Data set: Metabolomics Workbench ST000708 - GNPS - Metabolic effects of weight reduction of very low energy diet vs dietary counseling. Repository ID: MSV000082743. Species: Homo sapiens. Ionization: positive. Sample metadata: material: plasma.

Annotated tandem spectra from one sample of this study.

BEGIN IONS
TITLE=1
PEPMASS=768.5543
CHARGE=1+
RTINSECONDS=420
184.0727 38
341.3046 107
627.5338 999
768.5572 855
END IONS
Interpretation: Composition C43H79NO8P+; not identified further. Likely class: Glycerophospholipids.

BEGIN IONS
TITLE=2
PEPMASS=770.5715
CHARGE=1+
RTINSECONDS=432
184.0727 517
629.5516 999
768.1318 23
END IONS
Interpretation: Fragment formulas: 629.5516 C41H73O4+, 184.0727 C5H15NO4P+. Composition C43H81NO8P+; not identified further. Likely class: Glycerophospholipids.

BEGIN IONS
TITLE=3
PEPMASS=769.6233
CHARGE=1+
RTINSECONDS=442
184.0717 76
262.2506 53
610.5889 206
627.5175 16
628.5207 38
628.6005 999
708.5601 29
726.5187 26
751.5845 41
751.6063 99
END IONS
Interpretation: Composition C44H86N2O6P+; not identified further. Likely class: Organic phosphoric acids and derivatives.

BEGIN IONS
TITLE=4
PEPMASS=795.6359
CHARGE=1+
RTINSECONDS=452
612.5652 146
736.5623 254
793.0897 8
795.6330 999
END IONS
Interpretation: Ion C44H89N2NaO6P+, likely [M+Na]+ of C44H89N2O6P; structure open. Likely class: Sphingolipids.

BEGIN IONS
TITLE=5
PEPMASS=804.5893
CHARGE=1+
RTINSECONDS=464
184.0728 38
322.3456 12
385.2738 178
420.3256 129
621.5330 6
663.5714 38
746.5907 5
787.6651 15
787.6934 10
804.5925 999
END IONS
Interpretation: Composition C47H83NO7P+; not identified further. Likely class: Glycerophospholipids.

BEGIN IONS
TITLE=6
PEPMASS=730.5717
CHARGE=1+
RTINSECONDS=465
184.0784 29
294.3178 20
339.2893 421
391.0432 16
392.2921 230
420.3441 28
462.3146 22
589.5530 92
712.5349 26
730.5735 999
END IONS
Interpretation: Composition C41H81NO7P+; not identified further. Likely class: Glycerophospholipids.

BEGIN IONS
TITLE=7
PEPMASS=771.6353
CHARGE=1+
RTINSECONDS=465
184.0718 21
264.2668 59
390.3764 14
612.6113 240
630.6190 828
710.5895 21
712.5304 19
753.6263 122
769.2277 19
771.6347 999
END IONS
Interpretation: Ion C44H88N2O6P+, likely [M+H]+ of C44H87N2O6P; structure open. Likely class: Organic phosphoric acids and derivatives.

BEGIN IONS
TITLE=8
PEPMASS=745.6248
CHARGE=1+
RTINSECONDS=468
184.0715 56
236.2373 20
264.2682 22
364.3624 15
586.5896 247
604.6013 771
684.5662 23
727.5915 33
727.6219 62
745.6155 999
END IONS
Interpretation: Fragments: 604.6013 C40H78NO2+, 586.5896 C40H76NO+. Composition C42H86N2O6P+; not identified further. Likely class: Organic phosphoric acids and derivatives.

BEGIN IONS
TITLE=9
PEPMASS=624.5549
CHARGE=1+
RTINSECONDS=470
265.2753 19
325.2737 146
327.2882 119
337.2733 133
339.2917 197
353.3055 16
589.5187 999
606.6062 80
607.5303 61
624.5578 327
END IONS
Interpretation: Fragment formulas: 589.5187 C38H69O4+, 337.2733 C21H37O3+, 327.2882 C20H39O3+, 325.2737 C20H37O3+. Tentative composition C38H74NO5+.

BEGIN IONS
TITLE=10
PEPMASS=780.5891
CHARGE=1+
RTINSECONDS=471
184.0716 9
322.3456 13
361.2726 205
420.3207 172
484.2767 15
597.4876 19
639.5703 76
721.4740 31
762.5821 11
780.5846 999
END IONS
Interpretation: Ion C45H83NO7P+, likely [M+H]+ of C45H82NO7P; structure open. Likely class: Glycerophospholipids.

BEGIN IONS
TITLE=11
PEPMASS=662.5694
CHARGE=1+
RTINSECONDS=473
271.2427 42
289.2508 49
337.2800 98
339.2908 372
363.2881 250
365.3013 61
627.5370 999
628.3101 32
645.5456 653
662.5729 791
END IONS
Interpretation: Composition C41H76NO5+; not identified further. Likely class: Glycerolipids.

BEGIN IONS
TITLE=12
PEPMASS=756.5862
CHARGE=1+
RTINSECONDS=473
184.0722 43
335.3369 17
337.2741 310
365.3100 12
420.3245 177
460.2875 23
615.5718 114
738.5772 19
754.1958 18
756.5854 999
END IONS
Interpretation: Composition C43H83NO7P+; not identified further. Likely class: Glycerophospholipids.

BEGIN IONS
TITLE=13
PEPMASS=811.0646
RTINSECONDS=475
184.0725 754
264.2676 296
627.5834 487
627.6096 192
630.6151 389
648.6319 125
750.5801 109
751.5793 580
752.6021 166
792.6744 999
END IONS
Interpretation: Unassigned.

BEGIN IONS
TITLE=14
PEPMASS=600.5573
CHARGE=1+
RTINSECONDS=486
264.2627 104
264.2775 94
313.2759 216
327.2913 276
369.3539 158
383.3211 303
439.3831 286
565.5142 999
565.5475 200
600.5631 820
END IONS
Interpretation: The ion is best explained as C36H74NO5+.

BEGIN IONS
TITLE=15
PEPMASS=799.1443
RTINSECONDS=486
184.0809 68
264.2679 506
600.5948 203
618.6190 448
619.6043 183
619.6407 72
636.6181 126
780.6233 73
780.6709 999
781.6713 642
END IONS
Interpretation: Not annotated.

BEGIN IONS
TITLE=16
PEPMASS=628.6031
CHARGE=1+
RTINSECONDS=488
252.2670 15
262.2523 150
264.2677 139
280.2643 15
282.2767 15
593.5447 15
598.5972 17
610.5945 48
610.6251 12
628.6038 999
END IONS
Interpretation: Composition C42H78NO2+; not identified further.

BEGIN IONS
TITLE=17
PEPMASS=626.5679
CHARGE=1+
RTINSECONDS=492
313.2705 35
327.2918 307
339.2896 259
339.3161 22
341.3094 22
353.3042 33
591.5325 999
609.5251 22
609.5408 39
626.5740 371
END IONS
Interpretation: Composition C38H76NO5+; not identified further. Likely class: Glycerolipids.

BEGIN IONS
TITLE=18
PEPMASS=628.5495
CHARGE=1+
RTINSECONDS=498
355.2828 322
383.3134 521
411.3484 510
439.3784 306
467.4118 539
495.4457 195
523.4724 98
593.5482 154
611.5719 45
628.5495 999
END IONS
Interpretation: Fragment formulas: 467.4118 C29H55O4+, 411.3484 C25H47O4+, 383.3134 C23H43O4+. Composition C37H74NO6+; not identified further. Likely class: Glycerolipids.

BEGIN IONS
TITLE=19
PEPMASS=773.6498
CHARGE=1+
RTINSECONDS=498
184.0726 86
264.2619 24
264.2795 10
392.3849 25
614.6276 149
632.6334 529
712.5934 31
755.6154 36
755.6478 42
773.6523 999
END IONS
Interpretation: Composition C44H90N2O6P+; not identified further. Likely class: Organic phosphoric acids and derivatives.

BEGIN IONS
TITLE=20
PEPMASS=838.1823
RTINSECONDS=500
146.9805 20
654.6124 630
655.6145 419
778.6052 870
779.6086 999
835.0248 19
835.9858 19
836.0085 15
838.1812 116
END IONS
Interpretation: Unassigned.
